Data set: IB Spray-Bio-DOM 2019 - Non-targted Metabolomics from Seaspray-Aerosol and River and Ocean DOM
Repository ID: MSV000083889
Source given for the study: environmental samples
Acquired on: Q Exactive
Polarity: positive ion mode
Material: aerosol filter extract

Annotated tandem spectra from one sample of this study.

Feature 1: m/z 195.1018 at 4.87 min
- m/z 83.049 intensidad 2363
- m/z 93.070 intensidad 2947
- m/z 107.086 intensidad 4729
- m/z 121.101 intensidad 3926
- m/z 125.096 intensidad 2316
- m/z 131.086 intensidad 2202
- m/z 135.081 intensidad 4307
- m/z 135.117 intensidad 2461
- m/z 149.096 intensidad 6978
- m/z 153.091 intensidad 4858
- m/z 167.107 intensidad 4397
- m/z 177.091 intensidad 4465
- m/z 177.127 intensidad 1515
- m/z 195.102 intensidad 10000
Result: Main product ions: 177.091 C11H13O2+, 167.107 C10H15O2+, 153.091 C9H13O2+, 149.096 C10H13O+, 107.086 C8H11+, 93.070 C7H9+. Ion formula C11H15O3+; adduct and structure open.

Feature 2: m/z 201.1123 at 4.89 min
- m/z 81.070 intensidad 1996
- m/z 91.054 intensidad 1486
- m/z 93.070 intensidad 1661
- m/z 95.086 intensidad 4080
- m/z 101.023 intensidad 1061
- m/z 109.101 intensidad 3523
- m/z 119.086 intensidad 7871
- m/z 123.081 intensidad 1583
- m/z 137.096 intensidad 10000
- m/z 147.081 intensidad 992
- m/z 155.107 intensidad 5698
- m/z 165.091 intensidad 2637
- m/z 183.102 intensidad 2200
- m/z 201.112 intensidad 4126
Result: Fragments: 137.096 C9H13O+, 119.086 C9H11+. Ion formula C10H17O4+; adduct and structure open.

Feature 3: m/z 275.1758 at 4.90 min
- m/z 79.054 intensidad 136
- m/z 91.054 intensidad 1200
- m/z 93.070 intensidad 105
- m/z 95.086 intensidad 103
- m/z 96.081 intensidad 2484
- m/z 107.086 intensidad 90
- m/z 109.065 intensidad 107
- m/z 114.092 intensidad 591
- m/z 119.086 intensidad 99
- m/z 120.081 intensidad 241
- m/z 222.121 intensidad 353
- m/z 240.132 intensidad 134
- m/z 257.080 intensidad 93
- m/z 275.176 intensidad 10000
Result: Fragments: 120.081 C8H10N+, 114.092 C6H12NO+, 96.081 C6H10N+, 91.054 C7H7+. Likely formula C16H22N2O2 ([M+H]+, ion C16H23N2O2+).

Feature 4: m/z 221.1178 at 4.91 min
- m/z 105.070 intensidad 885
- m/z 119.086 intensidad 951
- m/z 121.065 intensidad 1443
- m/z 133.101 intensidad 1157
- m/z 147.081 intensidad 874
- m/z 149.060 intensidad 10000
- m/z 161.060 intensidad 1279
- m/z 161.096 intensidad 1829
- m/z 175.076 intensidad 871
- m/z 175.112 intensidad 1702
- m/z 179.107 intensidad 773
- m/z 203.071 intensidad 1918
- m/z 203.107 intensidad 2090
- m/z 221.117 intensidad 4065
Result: Fragments: 203.107 C13H15O2+, 161.096 C11H13O+, 149.060 C9H9O2+. Ion formula C13H17O3+; adduct and structure open.

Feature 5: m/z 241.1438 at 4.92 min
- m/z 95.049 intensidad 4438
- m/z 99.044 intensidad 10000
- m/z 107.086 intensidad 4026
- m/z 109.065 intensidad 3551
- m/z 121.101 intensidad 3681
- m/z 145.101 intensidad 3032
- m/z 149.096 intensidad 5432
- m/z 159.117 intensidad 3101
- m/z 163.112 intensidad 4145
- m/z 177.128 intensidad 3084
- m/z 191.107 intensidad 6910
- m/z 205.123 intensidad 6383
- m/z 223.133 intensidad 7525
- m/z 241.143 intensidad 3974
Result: Ion formula C13H21O4+; adduct and structure open. May be an in-source fragment.

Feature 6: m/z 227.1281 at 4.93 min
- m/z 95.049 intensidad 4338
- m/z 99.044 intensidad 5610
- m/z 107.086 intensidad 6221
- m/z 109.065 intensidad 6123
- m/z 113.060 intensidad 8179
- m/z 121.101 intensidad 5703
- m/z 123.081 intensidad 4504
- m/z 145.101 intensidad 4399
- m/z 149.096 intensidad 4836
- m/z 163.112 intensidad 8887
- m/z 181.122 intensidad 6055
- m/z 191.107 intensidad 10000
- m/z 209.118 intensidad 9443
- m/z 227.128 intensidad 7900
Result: Fragments: 209.118 C12H17O3+, 191.107 C12H15O2+. Precursor ion composition C12H19O4+; no structure assigned.

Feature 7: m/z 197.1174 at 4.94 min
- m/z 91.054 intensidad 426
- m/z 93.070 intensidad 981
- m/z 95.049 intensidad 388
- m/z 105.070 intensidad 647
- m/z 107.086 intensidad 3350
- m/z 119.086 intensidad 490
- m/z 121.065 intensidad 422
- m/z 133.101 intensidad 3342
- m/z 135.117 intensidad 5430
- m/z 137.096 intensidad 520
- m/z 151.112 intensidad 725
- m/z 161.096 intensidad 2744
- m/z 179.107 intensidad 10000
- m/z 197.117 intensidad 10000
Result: The precursor loses H2O (water) to 179.107, H4O2 (two waters) to 161.096, CH2O2 (formic acid (or H2O + CO)) to 151.112. Loliolide, C11H16O3, [M+H]+, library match (level 2). SMILES CC1(C)CC(O)CC2(C)OC(=O)C=C12

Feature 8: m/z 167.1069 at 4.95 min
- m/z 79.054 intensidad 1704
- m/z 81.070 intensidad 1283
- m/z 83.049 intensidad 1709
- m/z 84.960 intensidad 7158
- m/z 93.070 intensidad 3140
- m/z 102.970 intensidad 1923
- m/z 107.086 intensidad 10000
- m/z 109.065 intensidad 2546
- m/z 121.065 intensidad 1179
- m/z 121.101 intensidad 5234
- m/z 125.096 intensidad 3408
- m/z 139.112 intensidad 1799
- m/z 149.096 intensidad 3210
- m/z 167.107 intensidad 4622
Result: Ion formula C10H15O2+; adduct and structure open.
